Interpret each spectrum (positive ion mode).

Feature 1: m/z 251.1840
m/z: 55.055 | h: 7 | ann: C4H7+ (C8H20O5 lost) / m/z: 57.070 | h: 12 | ann: C4H9+ (C8H18O5 lost) / m/z: 59.050 | h: 17 | ann: C3H7O+ (C9H20O4 lost) / m/z: 73.065 | h: 3 / m/z: 83.086 | h: 5 | ann: C6H11+ (C6H16O5 lost) / m/z: 89.060 | h: 100 | ann: C4H9O2+ (C8H18O3 lost) / m/z: 98.984 | h: 16 / m/z: 101.096 | h: 15 | ann: C6H13O+ (C6H14O4 lost) / m/z: 107.070 | h: 4 / m/z: 117.091 | h: 2 / m/z: 133.085 | h: 21 | ann: C6H13O3+ (C6H14O2 lost) / m/z: 145.122 | h: 6 | ann: C8H17O2+ (C4H10O3 lost) / m/z: 177.112 | h: 3 / m/z: 195.122 | h: 4 | ann: C8H19O5+ (C4H8 lost)
-> The ion is C12H27O5+. Likely class: Organooxygen compounds. May be an in-source fragment. (p = 1.00). Retention time: 726 s.

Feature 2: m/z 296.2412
m/z: 59.050 | h: 94 | ann: C3H7O+ / m/z: 66.921 | h: 6 / m/z: 87.044 | h: 23 | ann: C4H7O2+ / m/z: 89.060 | h: 100 | ann: C4H9O2+ / m/z: 101.096 | h: 26 | ann: C6H13O+ (C8H21NO4 lost) / m/z: 107.070 | h: 6 | ann: C4H11O3+ (C10H23NO2 lost) / m/z: 117.091 | h: 43 | ann: C6H13O2+ (C8H21NO3 lost) / m/z: 133.085 | h: 54 | ann: C6H13O3+ (C8H21NO2 lost) / m/z: 145.121 | h: 26 | ann: C8H17O2+ (C6H17NO3 lost) / m/z: 175.132 | h: 8 / m/z: 177.111 | h: 9 / m/z: 195.047 | h: 6 / m/z: 195.122 | h: 30 | ann: C8H19O5+ (C6H15N lost) / m/z: 251.184 | h: 80 | ann: C12H27O5+ (C2H7N lost) / m/z: 291.853 | h: 6
-> Ion C14H34NO5+, likely [M+NH4]+ of C14H30O5; structure open. Likely class: Organooxygen compounds. (p = 0.96). Retention time: 727 s.
Structure candidates for C14H30O5 [M+NH4]+, most likely first: 1-[2-[2-[2-(2-ethoxyethoxy)ethoxy]ethoxy]ethoxy]butane, CCCCOCCOCCOCCOCCOCC, p=48%; none of these, p=52%

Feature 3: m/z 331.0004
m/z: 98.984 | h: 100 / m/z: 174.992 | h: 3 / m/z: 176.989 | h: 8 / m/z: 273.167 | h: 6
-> No confident match or formula. Retention time: 764 s.

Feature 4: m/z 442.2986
m/z: 55.055 | h: 5 | ann: C4H7+ / m/z: 57.070 | h: 7 | ann: C4H9+ / m/z: 59.050 | h: 15 | ann: C3H7O+ / m/z: 67.054 | h: 22 | ann: C5H7+ / m/z: 74.097 | h: 4 / m/z: 87.044 | h: 8 | ann: C4H7O2+ / m/z: 89.060 | h: 64 | ann: C4H9O2+ / m/z: 90.063 | h: 9 / m/z: 101.096 | h: 16 | ann: C6H13O+ / m/z: 103.039 | h: 100 | ann: C4H7O3+ / m/z: 103.075 | h: 19 | ann: C5H11O2+ / m/z: 104.042 | h: 8 / m/z: 131.069 | h: 4 | ann: C6H11O3+ / m/z: 133.086 | h: 14 | ann: C6H13O3+ / m/z: 145.122 | h: 7 | ann: C8H17O2+ / m/z: 147.065 | h: 5 | ann: C6H11O4+ / m/z: 177.112 | h: 7 | ann: C8H17O4+ / m/z: 339.675 | h: 4
-> Ion C20H44NO9+, likely [M+NH4]+ of C20H40O9; structure open. Likely class: Carboxylic acids and derivatives. (p = 0.98). Retention time: 789 s.

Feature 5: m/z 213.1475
m/z: 81.070 | h: 10 | ann: C6H9+ (C6H12O3 lost) / m/z: 93.070 | h: 10 | ann: C7H9+ (C5H12O3 lost) / m/z: 95.049 | h: 6 | ann: C6H7O+ (C6H14O2 lost) / m/z: 95.086 | h: 6 | ann: C7H11+ (C5H10O3 lost) / m/z: 97.065 | h: 18 / m/z: 107.085 | h: 11 | ann: C8H11+ (C4H10O3 lost) / m/z: 111.080 | h: 32 | ann: C7H11O+ (C5H10O2 lost) / m/z: 117.069 | h: 5 / m/z: 119.085 | h: 76 | ann: C9H11+ (C3H10O3 lost) / m/z: 130.932 | h: 5 / m/z: 133.101 | h: 25 | ann: C10H13+ (C2H8O3 lost) / m/z: 135.116 | h: 50 | ann: C10H15+ (C2H6O3 lost) / m/z: 137.096 | h: 16 | ann: C9H13O+ (C3H8O2 lost) / m/z: 149.132 | h: 23 | ann: C11H17+ (CH2O2 + H2O lost) / m/z: 153.127 | h: 12 | ann: C10H17O+ (C2H4O2 lost) / m/z: 159.116 | h: 31 | ann: C12H15+ (3 H2O lost) / m/z: 177.127 | h: 100 | ann: C12H17O+ (2 H2O lost) / m/z: 195.137 | h: 97 | ann: C12H19O2+ (H2O lost)
-> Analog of Loliolide (CC1(C)CC(O)CC2(C)OC(=O)C=C12); mass difference +16.0313, +CH4. Ion C12H21O3+, neutral C12H20O3. The link is tentative. Retention time: 853 s.

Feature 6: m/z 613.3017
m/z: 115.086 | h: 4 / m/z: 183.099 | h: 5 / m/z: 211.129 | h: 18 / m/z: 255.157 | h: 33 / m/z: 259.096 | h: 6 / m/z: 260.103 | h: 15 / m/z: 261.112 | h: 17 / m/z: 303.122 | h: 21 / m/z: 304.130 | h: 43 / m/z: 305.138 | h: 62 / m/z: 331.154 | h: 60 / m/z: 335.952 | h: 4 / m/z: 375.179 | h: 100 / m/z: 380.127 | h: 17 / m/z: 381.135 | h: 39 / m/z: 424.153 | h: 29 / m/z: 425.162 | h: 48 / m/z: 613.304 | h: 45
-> Unassigned. Retention time: 878 s.

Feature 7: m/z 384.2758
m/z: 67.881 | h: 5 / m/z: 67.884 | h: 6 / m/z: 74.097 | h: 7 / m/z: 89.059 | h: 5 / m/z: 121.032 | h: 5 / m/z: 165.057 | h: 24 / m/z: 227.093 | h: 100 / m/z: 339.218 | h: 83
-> Unassigned. Retention time: 914 s.

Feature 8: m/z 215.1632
m/z: 67.055 | h: 9 | ann: C5H7+ (C7H16O3 lost) / m/z: 69.070 | h: 30 | ann: C5H9+ (C7H14O3 lost) / m/z: 71.050 | h: 10 | ann: C4H7O+ (C8H16O2 lost) / m/z: 81.070 | h: 41 | ann: C6H9+ (C6H14O3 lost) / m/z: 83.086 | h: 42 | ann: C6H11+ (C6H12O3 lost) / m/z: 87.081 | h: 10 | ann: C5H11O+ (C7H12O2 lost) / m/z: 93.070 | h: 7 | ann: C7H9+ (C5H14O3 lost) / m/z: 95.086 | h: 100 | ann: C7H11+ (C5H12O3 lost) / m/z: 97.065 | h: 8 | ann: C6H9O+ (C6H14O2 lost) / m/z: 97.101 | h: 9 | ann: C7H13+ (C5H10O3 lost) / m/z: 105.069 | h: 6 | ann: C8H9+ (C4H14O3 lost) / m/z: 109.101 | h: 39 | ann: C8H13+ (C4H10O3 lost) / m/z: 121.101 | h: 30 | ann: C9H13+ (C3H10O3 lost) / m/z: 133.100 | h: 7 | ann: C10H13+ (C2H10O3 lost) / m/z: 151.147 | h: 57 | ann: C11H19+ (CH2O2 + H2O lost) / m/z: 161.132 | h: 32 | ann: C12H17+ (3 H2O lost) / m/z: 169.158 | h: 13 | ann: C11H21O+ (CH2O2 lost) / m/z: 215.163 | h: 66 | ann: C12H23O3+ (precursor)
-> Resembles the [M+H-H2O]+ spectrum of Dodecanedioic acid (O=C(O)CCCCCCCCCCC(=O)O, m/z 213.1485); the precursor differs by +H2. That gives C12H23O3+. Probably two more hydrogens (a reduced form); the site is not known. The scaffold is a hypothesis. Retention time: 935 s.

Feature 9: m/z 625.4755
m/z: 60.045 | h: 5 | ann: C2H6NO+ / m/z: 67.887 | h: 4 / m/z: 70.065 | h: 25 | ann: C4H8N+ / m/z: 83.086 | h: 5 | ann: C6H11+ / m/z: 84.081 | h: 5 | ann: C5H10N+ / m/z: 106.050 | h: 32 | ann: C3H8NO3+ / m/z: 115.086 | h: 100 | ann: C5H11N2O+ / m/z: 116.070 | h: 5 | ann: C5H10NO2+ / m/z: 129.102 | h: 11 | ann: C6H13N2O+ / m/z: 145.060 | h: 50 | ann: C5H9N2O3+ / m/z: 223.204 | h: 56 | ann: C15H27O+ / m/z: 237.221 | h: 5 | ann: C16H29O+ / m/z: 252.231 | h: 29 | ann: C16H30NO+ / m/z: 280.227 | h: 20 | ann: C17H30NO2+ / m/z: 298.236 | h: 5 | ann: C17H32NO3+ / m/z: 337.283 | h: 12 | ann: C20H37N2O2+ / m/z: 338.267 | h: 11 | ann: C20H36NO3+ / m/z: 367.257 | h: 16 | ann: C20H35N2O4+
-> Ion C35H65N2O7+, likely [M+H]+ of C35H64N2O7; structure open. Likely class: Carboxylic acids and derivatives. (p = 0.98). Retention time: 1004 s.
Structure candidates for C35H64N2O7 [M+H]+, most likely first: CCCCCC=CCCCCCCCC(=O)OC(CCCCCCC)CCCCCCC(=O)NCC(=O)NC(CO)C(=O)O, p=18%; CC(C)CCCCCCCC=CCCC(=O)OC(CCCCCCCCCC(C)C)CC(=O)NCC(=O)NC(CO)C(=O)O (in silico), p=9%; none of these, p=73%

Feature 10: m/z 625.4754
m/z: 60.045 | h: 8 | ann: C2H6NO+ / m/z: 70.066 | h: 19 | ann: C4H8N+ / m/z: 83.086 | h: 3 / m/z: 84.081 | h: 9 | ann: C5H10N+ / m/z: 106.050 | h: 24 | ann: C3H8NO3+ / m/z: 115.086 | h: 100 | ann: C5H11N2O+ / m/z: 116.070 | h: 14 | ann: C5H10NO2+ / m/z: 129.102 | h: 8 | ann: C6H13N2O+ / m/z: 145.060 | h: 47 | ann: C5H9N2O3+ / m/z: 223.205 | h: 47 | ann: C15H27O+ / m/z: 237.221 | h: 4 / m/z: 252.231 | h: 24 | ann: C16H30NO+ / m/z: 280.226 | h: 21 | ann: C17H30NO2+ / m/z: 298.235 | h: 4 / m/z: 337.283 | h: 14 | ann: C20H37N2O2+ / m/z: 338.269 | h: 12 | ann: C20H36NO3+ / m/z: 367.256 | h: 12 / m/z: 385.267 | h: 3
-> Ion C35H65N2O7+, likely [M+H]+ of C35H64N2O7; structure open. Likely class: Carboxylic acids and derivatives. (p = 0.98). Retention time: 1015 s.
Structure candidates for C35H64N2O7 [M+H]+, most likely first: CCCCCC=CCCCCCCCC(=O)OC(CCCCCCC)CCCCCCC(=O)NCC(=O)NC(CO)C(=O)O, p=18%; CC(C)CCCCCCCC=CCCC(=O)OC(CCCCCCCCCC(C)C)CC(=O)NCC(=O)NC(CO)C(=O)O (in silico), p=9%; none of these, p=73%

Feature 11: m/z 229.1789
m/z: 57.034 | h: 80 | ann: C3H5O+ (C10H20O2 lost) / m/z: 67.055 | h: 10 | ann: C5H7+ (C8H18O3 lost) / m/z: 67.887 | h: 7 / m/z: 69.070 | h: 22 | ann: C5H9+ (C8H16O3 lost) / m/z: 81.070 | h: 28 | ann: C6H9+ (C7H16O3 lost) / m/z: 83.086 | h: 20 | ann: C6H11+ (C7H14O3 lost) / m/z: 85.065 | h: 13 | ann: C5H9O+ (C8H16O2 lost) / m/z: 93.070 | h: 8 | ann: C7H9+ (C6H16O3 lost) / m/z: 95.086 | h: 65 | ann: C7H11+ (C6H14O3 lost) / m/z: 97.065 | h: 7 | ann: C6H9O+ (C7H16O2 lost) / m/z: 97.101 | h: 30 | ann: C7H13+ (C6H12O3 lost) / m/z: 109.101 | h: 100 | ann: C8H13+ (C5H12O3 lost) / m/z: 121.101 | h: 29 | ann: C9H13+ (C4H12O3 lost) / m/z: 123.116 | h: 28 | ann: C9H15+ (C4H10O3 lost) / m/z: 165.163 | h: 47 | ann: C12H21+ (CH2O2 + H2O lost) / m/z: 175.148 | h: 37 | ann: C13H19+ (3 H2O lost) / m/z: 183.174 | h: 17 | ann: C12H23O+ (CH2O2 lost) / m/z: 229.178 | h: 57 | ann: C13H25O3+ (precursor)
-> Ion C13H25O3+, likely [M+H]+ of C13H24O3; structure open. (p = 0.86). Retention time: 1017 s.
Structure candidates for C13H24O3 [M+H]+, most likely first: 12-keto tridecanoic acid, CC(=O)CCCCCCCCCCC(=O)O, p=15%; none of these, p=85%

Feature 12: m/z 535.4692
m/z: 57.070 | h: 47 | ann: C4H9+ / m/z: 67.055 | h: 38 | ann: C5H7+ / m/z: 69.070 | h: 64 | ann: C5H9+ / m/z: 71.086 | h: 51 | ann: C5H11+ / m/z: 81.070 | h: 95 | ann: C6H9+ / m/z: 83.086 | h: 50 | ann: C6H11+ / m/z: 85.101 | h: 33 | ann: C6H13+ / m/z: 95.086 | h: 99 | ann: C7H11+ / m/z: 97.065 | h: 29 | ann: C6H9O+ / m/z: 97.101 | h: 50 | ann: C7H13+ / m/z: 107.085 | h: 23 | ann: C8H11+ / m/z: 109.101 | h: 59 | ann: C8H13+ / m/z: 111.117 | h: 30 | ann: C8H15+ / m/z: 121.101 | h: 52 | ann: C9H13+ / m/z: 123.117 | h: 54 | ann: C9H15+ / m/z: 135.116 | h: 48 | ann: C10H15+ / m/z: 137.132 | h: 21 | ann: C10H17+ / m/z: 299.257 | h: 100 | ann: C18H35O3+
-> The ion is C34H63O4+. (p = 1.00). Retention time: 1024 s.

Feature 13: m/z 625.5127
m/z: 60.045 | h: 6 | ann: C2H6NO+ / m/z: 70.065 | h: 15 | ann: C4H8N+ / m/z: 84.081 | h: 8 | ann: C5H10N+ / m/z: 106.050 | h: 22 | ann: C3H8NO3+ / m/z: 115.087 | h: 100 | ann: C5H11N2O+ / m/z: 116.071 | h: 7 | ann: C5H10NO2+ / m/z: 129.102 | h: 8 | ann: C6H13N2O+ / m/z: 145.060 | h: 42 | ann: C5H9N2O3+ / m/z: 223.205 | h: 49 | ann: C15H27O+ / m/z: 237.220 | h: 6 | ann: C16H29O+ / m/z: 252.231 | h: 27 | ann: C16H30NO+ / m/z: 266.247 | h: 6 | ann: C17H32NO+ / m/z: 280.226 | h: 20 | ann: C17H30NO2+ / m/z: 319.274 | h: 7 | ann: C20H35N2O+ / m/z: 337.284 | h: 13 | ann: C20H37N2O2+ / m/z: 338.268 | h: 10 | ann: C20H36NO3+ / m/z: 367.257 | h: 14 | ann: C20H35N2O4+ / m/z: 383.323 | h: 5
-> Ion C36H69N2O6+, likely [M+H]+ of C36H68N2O6; structure open. (p = 0.92). Retention time: 1024 s.

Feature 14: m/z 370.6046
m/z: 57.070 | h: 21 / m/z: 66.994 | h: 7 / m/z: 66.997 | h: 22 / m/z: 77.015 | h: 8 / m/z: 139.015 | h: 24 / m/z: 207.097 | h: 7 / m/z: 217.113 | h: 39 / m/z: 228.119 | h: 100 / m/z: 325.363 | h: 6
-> No confident match or formula. Retention time: 1033 s.

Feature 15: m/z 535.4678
m/z: 57.070 | h: 53 | ann: C4H9+ / m/z: 67.055 | h: 46 | ann: C5H7+ / m/z: 69.070 | h: 55 | ann: C5H9+ / m/z: 71.086 | h: 47 | ann: C5H11+ / m/z: 81.070 | h: 80 | ann: C6H9+ / m/z: 83.086 | h: 42 | ann: C6H11+ / m/z: 85.101 | h: 30 | ann: C6H13+ / m/z: 95.086 | h: 67 | ann: C7H11+ / m/z: 97.065 | h: 32 | ann: C6H9O+ / m/z: 97.101 | h: 45 | ann: C7H13+ / m/z: 107.086 | h: 33 | ann: C8H11+ / m/z: 109.101 | h: 65 | ann: C8H13+ / m/z: 121.101 | h: 50 | ann: C9H13+ / m/z: 123.117 | h: 31 | ann: C9H15+ / m/z: 135.116 | h: 40 | ann: C10H15+ / m/z: 149.132 | h: 24 | ann: C11H17+ / m/z: 299.257 | h: 100 | ann: C18H35O3+ / m/z: 535.471 | h: 27 | ann: C34H63O4+ (precursor)
-> Ion formula probably C34H63O4+. Retention time: 1034 s.

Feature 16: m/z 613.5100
m/z: 70.065 | h: 14 | ann: C4H8N+ / m/z: 99.135 | h: 2 / m/z: 115.086 | h: 100 | ann: C5H11N2O+ / m/z: 116.070 | h: 8 | ann: C5H10NO2+ / m/z: 133.097 | h: 3 / m/z: 228.282 | h: 2 / m/z: 231.001 | h: 2 / m/z: 319.273 | h: 8 | ann: C20H35N2O+ / m/z: 337.282 | h: 24 / m/z: 338.267 | h: 11 | ann: C20H36NO3+ / m/z: 355.293 | h: 10
-> Ion C35H69N2O6+, likely [M+H]+ of C35H68N2O6; structure open. (p = 0.99). Retention time: 1034 s.
Structure candidates for C35H68N2O6 [M+H]+, most likely first: CC(C)CCCCCCCCCC(O)CC(=O)OC(CCCCCCCCCC(C)C)CC(=O)NC(CCCN)C(=O)O (in silico), p=13%; none of these, p=87%

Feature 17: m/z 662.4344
m/z: 57.070 | h: 11 | ann: C4H9+ / m/z: 58.066 | h: 29 | ann: C3H8N+ / m/z: 67.055 | h: 23 | ann: C5H7+ / m/z: 69.070 | h: 23 | ann: C5H9+ / m/z: 81.070 | h: 34 | ann: C6H9+ / m/z: 83.086 | h: 34 | ann: C6H11+ / m/z: 95.086 | h: 30 | ann: C7H11+ / m/z: 97.101 | h: 22 | ann: C7H13+ / m/z: 109.101 | h: 55 | ann: C8H13+ / m/z: 111.116 | h: 8 | ann: C8H15+ / m/z: 123.116 | h: 11 | ann: C9H15+ / m/z: 135.116 | h: 10 | ann: C10H15+ / m/z: 155.106 | h: 9 | ann: C9H15O2+ / m/z: 173.116 | h: 12 | ann: C9H17O3+ / m/z: 184.073 | h: 11 | ann: C5H15NO4P+ / m/z: 223.206 | h: 8 | ann: C15H27O+ / m/z: 507.402 | h: 100 | ann: C31H55O5+ (C3H10NO4P lost) / m/z: 521.455 | h: 76 | ann: C33H61O4+ (CH4NO5P lost)
-> Ion C34H65NO9P+, likely [M+H]+ of C34H64NO9P; structure open. Likely class: Glycerophospholipids. (p = 0.90). Retention time: 1035 s.

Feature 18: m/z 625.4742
m/z: 60.045 | h: 9 | ann: C2H6NO+ / m/z: 70.065 | h: 18 | ann: C4H8N+ / m/z: 84.081 | h: 9 | ann: C5H10N+ / m/z: 106.050 | h: 23 | ann: C3H8NO3+ / m/z: 115.086 | h: 100 | ann: C5H11N2O+ / m/z: 116.070 | h: 7 | ann: C5H10NO2+ / m/z: 121.101 | h: 5 | ann: C9H13+ / m/z: 129.102 | h: 8 | ann: C6H13N2O+ / m/z: 145.060 | h: 42 | ann: C5H9N2O3+ / m/z: 223.205 | h: 41 | ann: C15H27O+ / m/z: 237.221 | h: 5 | ann: C16H29O+ / m/z: 252.231 | h: 22 | ann: C16H30NO+ / m/z: 280.226 | h: 15 | ann: C17H30NO2+ / m/z: 298.235 | h: 5 / m/z: 337.283 | h: 13 | ann: C20H37N2O2+ / m/z: 338.268 | h: 8 | ann: C20H36NO3+ / m/z: 367.257 | h: 12 | ann: C20H35N2O4+ / m/z: 385.267 | h: 7
-> Ion C35H65N2O7+, likely [M+H]+ of C35H64N2O7; structure open. Likely class: Carboxylic acids and derivatives. (p = 0.99). Retention time: 1035 s.
Structure candidates for C35H64N2O7 [M+H]+, most likely first: CCCCCC=CCCCCCCCC(=O)OC(CCCCCCC)CCCCCCC(=O)NCC(=O)NC(CO)C(=O)O, p=18%; CC(C)CCCCCCCC=CCCC(=O)OC(CCCCCCCCCC(C)C)CC(=O)NCC(=O)NC(CO)C(=O)O (in silico), p=9%; none of these, p=73%

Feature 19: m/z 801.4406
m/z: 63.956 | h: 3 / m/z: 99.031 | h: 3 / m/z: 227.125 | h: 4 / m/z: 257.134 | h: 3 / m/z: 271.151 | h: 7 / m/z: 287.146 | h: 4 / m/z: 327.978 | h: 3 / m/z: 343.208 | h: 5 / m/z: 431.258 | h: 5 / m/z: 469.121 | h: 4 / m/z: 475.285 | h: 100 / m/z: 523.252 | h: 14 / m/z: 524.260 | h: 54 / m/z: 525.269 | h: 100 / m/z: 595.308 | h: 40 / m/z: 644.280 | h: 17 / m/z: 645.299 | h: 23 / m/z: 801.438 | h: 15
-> Unknown. Retention time: 1042 s.

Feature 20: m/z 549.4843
m/z: 55.055 | h: 21 | ann: C4H7+ / m/z: 57.070 | h: 61 | ann: C4H9+ / m/z: 67.055 | h: 29 | ann: C5H7+ / m/z: 69.070 | h: 63 | ann: C5H9+ / m/z: 71.086 | h: 57 | ann: C5H11+ / m/z: 81.070 | h: 78 | ann: C6H9+ / m/z: 83.086 | h: 65 | ann: C6H11+ / m/z: 85.101 | h: 37 | ann: C6H13+ / m/z: 95.086 | h: 100 | ann: C7H11+ / m/z: 97.101 | h: 50 | ann: C7H13+ / m/z: 109.101 | h: 67 | ann: C8H13+ / m/z: 111.117 | h: 25 | ann: C8H15+ / m/z: 121.101 | h: 29 | ann: C9H13+ / m/z: 123.117 | h: 24 | ann: C9H15+ / m/z: 135.116 | h: 27 | ann: C10H15+ / m/z: 137.132 | h: 19 | ann: C10H17+ / m/z: 149.132 | h: 11 | ann: C11H17+ / m/z: 549.485 | h: 33 | ann: C35H65O4+ (precursor)
-> The ion is C35H65O4+. Likely class: Glycerolipids. (p = 0.99). Retention time: 1043 s.

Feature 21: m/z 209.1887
m/z: 57.070 | h: 7 | ann: C4H9+ (C10H16O lost) / m/z: 69.070 | h: 7 | ann: C5H9+ (C9H16O lost) / m/z: 83.086 | h: 11 | ann: C6H11+ (C8H14O lost) / m/z: 85.065 | h: 4 | ann: C5H9O+ (C9H16 lost) / m/z: 85.101 | h: 8 | ann: C6H13+ (C8H12O lost) / m/z: 95.086 | h: 20 | ann: C7H11+ (C7H14O lost) / m/z: 97.101 | h: 3 | ann: C7H13+ (C7H12O lost) / m/z: 107.085 | h: 9 | ann: C8H11+ (C6H14O lost) / m/z: 109.101 | h: 11 | ann: C8H13+ (C6H12O lost) / m/z: 121.101 | h: 9 | ann: C9H13+ (C5H12O lost) / m/z: 123.116 | h: 4 | ann: C9H15+ (C5H10O lost) / m/z: 125.096 | h: 19 | ann: C8H13O+ (C6H12 lost) / m/z: 135.116 | h: 18 | ann: C10H15+ (C4H10O lost) / m/z: 149.132 | h: 6 | ann: C11H17+ (C3H8O lost) / m/z: 153.127 | h: 42 | ann: C10H17O+ (C4H8 lost) / m/z: 167.142 | h: 9 | ann: C11H19O+ (C3H6 lost) / m/z: 191.178 | h: 13 | ann: C14H23+ (H2O lost) / m/z: 209.189 | h: 100 | ann: C14H25O+ (precursor)
-> The ion is C14H25O+. (p = 1.00). Retention time: 1044 s.
Structure candidates for C14H26O2 [M+H-H2O]+, most likely first: 2,4,7,9-Tetramethyl-5-decyne-4,7-diol, CC(C)CC(C)(O)C#CC(C)(O)CC(C)C, p=30%; none of these, p=70%

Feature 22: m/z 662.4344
m/z: 57.070 | h: 7 | ann: C4H9+ / m/z: 58.066 | h: 29 | ann: C3H8N+ / m/z: 67.055 | h: 23 | ann: C5H7+ / m/z: 69.070 | h: 17 | ann: C5H9+ / m/z: 81.070 | h: 23 | ann: C6H9+ / m/z: 83.086 | h: 21 | ann: C6H11+ / m/z: 95.085 | h: 36 | ann: C7H11+ / m/z: 97.101 | h: 17 | ann: C7H13+ / m/z: 109.101 | h: 68 | ann: C8H13+ / m/z: 111.116 | h: 13 | ann: C8H15+ / m/z: 121.101 | h: 8 | ann: C9H13+ / m/z: 123.117 | h: 7 | ann: C9H15+ / m/z: 135.117 | h: 9 | ann: C10H15+ / m/z: 155.106 | h: 8 | ann: C9H15O2+ / m/z: 173.117 | h: 7 | ann: C9H17O3+ / m/z: 184.073 | h: 19 | ann: C5H15NO4P+ / m/z: 507.403 | h: 100 | ann: C31H55O5+ (C3H10NO4P lost) / m/z: 521.457 | h: 81 | ann: C33H61O4+ (CH4NO5P lost)
-> Ion C34H65NO9P+, likely [M+H]+ of C34H64NO9P; structure open. Likely class: Glycerophospholipids. (p = 0.91). Retention time: 1046 s.

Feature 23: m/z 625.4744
m/z: 70.066 | h: 19 | ann: C4H8N+ / m/z: 84.081 | h: 9 | ann: C5H10N+ / m/z: 106.050 | h: 27 | ann: C3H8NO3+ / m/z: 115.086 | h: 100 | ann: C5H11N2O+ / m/z: 116.070 | h: 7 | ann: C5H10NO2+ / m/z: 129.102 | h: 13 | ann: C6H13N2O+ / m/z: 145.060 | h: 43 | ann: C5H9N2O3+ / m/z: 223.205 | h: 52 | ann: C15H27O+ / m/z: 237.222 | h: 5 / m/z: 252.231 | h: 24 | ann: C16H30NO+ / m/z: 280.226 | h: 18 | ann: C17H30NO2+ / m/z: 298.236 | h: 6 / m/z: 319.273 | h: 7 | ann: C20H35N2O+ / m/z: 337.284 | h: 12 | ann: C20H37N2O2+ / m/z: 338.267 | h: 10 | ann: C20H36NO3+ / m/z: 355.293 | h: 6 | ann: C20H39N2O3+ / m/z: 367.257 | h: 15 / m/z: 385.270 | h: 10 | ann: C20H37N2O5+
-> Ion C35H65N2O7+, likely [M+H]+ of C35H64N2O7; structure open. Likely class: Carboxylic acids and derivatives. (p = 0.99). Retention time: 1046 s.
Structure candidates for C35H64N2O7 [M+H]+, most likely first: CCCCCC=CCCCCCCCC(=O)OC(CCCCCCC)CCCCCCC(=O)NCC(=O)NC(CO)C(=O)O, p=18%; CC(C)CCCCCCCC=CCCC(=O)OC(CCCCCCCCCC(C)C)CC(=O)NCC(=O)NC(CO)C(=O)O (in silico), p=9%; none of these, p=73%

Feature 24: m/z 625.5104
m/z: 60.045 | h: 10 | ann: C2H6NO+ / m/z: 70.066 | h: 18 | ann: C4H8N+ / m/z: 84.081 | h: 7 | ann: C5H10N+ / m/z: 106.050 | h: 25 | ann: C3H8NO3+ / m/z: 115.086 | h: 100 | ann: C5H11N2O+ / m/z: 116.071 | h: 9 | ann: C5H10NO2+ / m/z: 129.102 | h: 10 | ann: C6H13N2O+ / m/z: 145.060 | h: 47 | ann: C5H9N2O3+ / m/z: 223.205 | h: 46 | ann: C15H27O+ / m/z: 237.221 | h: 6 | ann: C16H29O+ / m/z: 252.231 | h: 25 | ann: C16H30NO+ / m/z: 280.225 | h: 16 / m/z: 319.273 | h: 6 | ann: C20H35N2O+ / m/z: 337.283 | h: 13 / m/z: 338.266 | h: 12 / m/z: 355.294 | h: 6 | ann: C20H39N2O3+ / m/z: 367.259 | h: 14 | ann: C20H35N2O4+ / m/z: 385.268 | h: 8 | ann: C20H37N2O5+
-> Ion C36H69N2O6+, likely [M+H]+ of C36H68N2O6; structure open. (p = 0.92). Retention time: 1046 s.

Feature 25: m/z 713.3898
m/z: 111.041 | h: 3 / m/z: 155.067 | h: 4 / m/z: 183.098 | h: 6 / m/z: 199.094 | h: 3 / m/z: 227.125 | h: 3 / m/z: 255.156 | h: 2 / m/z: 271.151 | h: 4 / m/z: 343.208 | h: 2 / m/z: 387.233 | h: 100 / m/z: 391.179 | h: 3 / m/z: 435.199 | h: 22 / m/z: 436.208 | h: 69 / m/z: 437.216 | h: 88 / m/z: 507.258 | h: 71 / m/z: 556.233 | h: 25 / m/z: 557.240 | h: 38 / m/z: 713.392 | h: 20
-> Unassigned. Retention time: 1049 s.

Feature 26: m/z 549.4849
m/z: 55.055 | h: 23 | ann: C4H7+ / m/z: 57.070 | h: 62 | ann: C4H9+ / m/z: 67.055 | h: 46 | ann: C5H7+ / m/z: 69.070 | h: 64 | ann: C5H9+ / m/z: 71.086 | h: 50 | ann: C5H11+ / m/z: 81.070 | h: 76 | ann: C6H9+ / m/z: 83.086 | h: 60 | ann: C6H11+ / m/z: 85.101 | h: 38 | ann: C6H13+ / m/z: 95.086 | h: 100 | ann: C7H11+ / m/z: 97.101 | h: 57 | ann: C7H13+ / m/z: 109.101 | h: 48 | ann: C8H13+ / m/z: 111.117 | h: 18 | ann: C8H15+ / m/z: 121.101 | h: 40 | ann: C9H13+ / m/z: 123.116 | h: 23 | ann: C9H15+ / m/z: 135.116 | h: 26 | ann: C10H15+ / m/z: 137.132 | h: 17 | ann: C10H17+ / m/z: 299.258 | h: 9 | ann: C18H35O3+ / m/z: 549.488 | h: 44 | ann: C35H65O4+ (precursor)
-> The ion is C35H65O4+. Likely class: Glycerolipids. (p = 1.00). Retention time: 1054 s.

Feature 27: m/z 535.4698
m/z: 57.070 | h: 42 | ann: C4H9+ / m/z: 67.055 | h: 28 | ann: C5H7+ / m/z: 69.070 | h: 49 | ann: C5H9+ / m/z: 71.086 | h: 34 | ann: C5H11+ / m/z: 81.070 | h: 79 | ann: C6H9+ / m/z: 83.086 | h: 56 | ann: C6H11+ / m/z: 85.101 | h: 31 | ann: C6H13+ / m/z: 95.086 | h: 87 | ann: C7H11+ / m/z: 97.065 | h: 32 | ann: C6H9O+ / m/z: 97.101 | h: 43 | ann: C7H13+ / m/z: 107.085 | h: 26 | ann: C8H11+ / m/z: 109.101 | h: 47 | ann: C8H13+ / m/z: 121.101 | h: 50 | ann: C9H13+ / m/z: 123.117 | h: 39 | ann: C9H15+ / m/z: 135.117 | h: 34 | ann: C10H15+ / m/z: 137.132 | h: 25 | ann: C10H17+ / m/z: 299.257 | h: 100 | ann: C18H35O3+ / m/z: 535.469 | h: 21 | ann: C34H63O4+ (precursor)
-> The ion is C34H63O4+. Likely class: Glycerolipids. (p = 1.00). Retention time: 1055 s.

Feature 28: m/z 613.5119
m/z: 67.094 | h: 3 / m/z: 67.097 | h: 3 / m/z: 70.066 | h: 22 | ann: C4H8N+ / m/z: 115.086 | h: 100 | ann: C5H11N2O+ / m/z: 116.070 | h: 7 | ann: C5H10NO2+ / m/z: 133.097 | h: 3 / m/z: 319.273 | h: 11 | ann: C20H35N2O+ / m/z: 337.284 | h: 23 | ann: C20H37N2O2+ / m/z: 338.268 | h: 17 | ann: C20H36NO3+ / m/z: 355.293 | h: 12 | ann: C20H39N2O3+ / m/z: 373.304 | h: 2 / m/z: 613.509 | h: 2 | ann: C35H69N2O6+ (precursor)
-> Ion C35H69N2O6+, likely [M+H]+ of C35H68N2O6; structure open. Likely class: Carboxylic acids and derivatives. (p = 0.99). Retention time: 1056 s.
Structure candidates for C35H68N2O6 [M+H]+, most likely first: CC(C)CCCCCCCCCC(O)CC(=O)OC(CCCCCCCCCC(C)C)CC(=O)NC(CCCN)C(=O)O (in silico), p=13%; none of these, p=87%

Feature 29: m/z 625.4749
m/z: 60.045 | h: 9 | ann: C2H6NO+ / m/z: 70.065 | h: 17 | ann: C4H8N+ / m/z: 84.081 | h: 8 | ann: C5H10N+ / m/z: 106.050 | h: 25 | ann: C3H8NO3+ / m/z: 115.086 | h: 100 | ann: C5H11N2O+ / m/z: 116.070 | h: 9 | ann: C5H10NO2+ / m/z: 129.102 | h: 10 | ann: C6H13N2O+ / m/z: 145.060 | h: 50 | ann: C5H9N2O3+ / m/z: 223.205 | h: 54 | ann: C15H27O+ / m/z: 252.231 | h: 26 | ann: C16H30NO+ / m/z: 280.226 | h: 17 | ann: C17H30NO2+ / m/z: 299.183 | h: 7 / m/z: 337.283 | h: 13 | ann: C20H37N2O2+ / m/z: 338.266 | h: 8 / m/z: 349.163 | h: 8 / m/z: 367.258 | h: 13 | ann: C20H35N2O4+ / m/z: 419.205 | h: 9 / m/z: 469.189 | h: 9
-> Ion C35H65N2O7+, likely [M+H]+ of C35H64N2O7; structure open. Likely class: Carboxylic acids and derivatives. (p = 0.98). Retention time: 1057 s.
Structure candidates for C35H64N2O7 [M+H]+, most likely first: CCCCCC=CCCCCCCCC(=O)OC(CCCCCCC)CCCCCCC(=O)NCC(=O)NC(CO)C(=O)O, p=18%; CC(C)CCCCCCCC=CCCC(=O)OC(CCCCCCCCCC(C)C)CC(=O)NCC(=O)NC(CO)C(=O)O (in silico), p=9%; none of these, p=73%

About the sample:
Organism: Erythrobacter aquimaris
Instrument: Q Exactive Plus
Preparation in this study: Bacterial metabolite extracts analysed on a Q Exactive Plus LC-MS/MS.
Setting: Wadden Sea isolate
Material: bacterial metabolite extract
Dataset: microbeMASST submission MPI Bremen
Keywords: Bacteria, Metabolite extract
Accession: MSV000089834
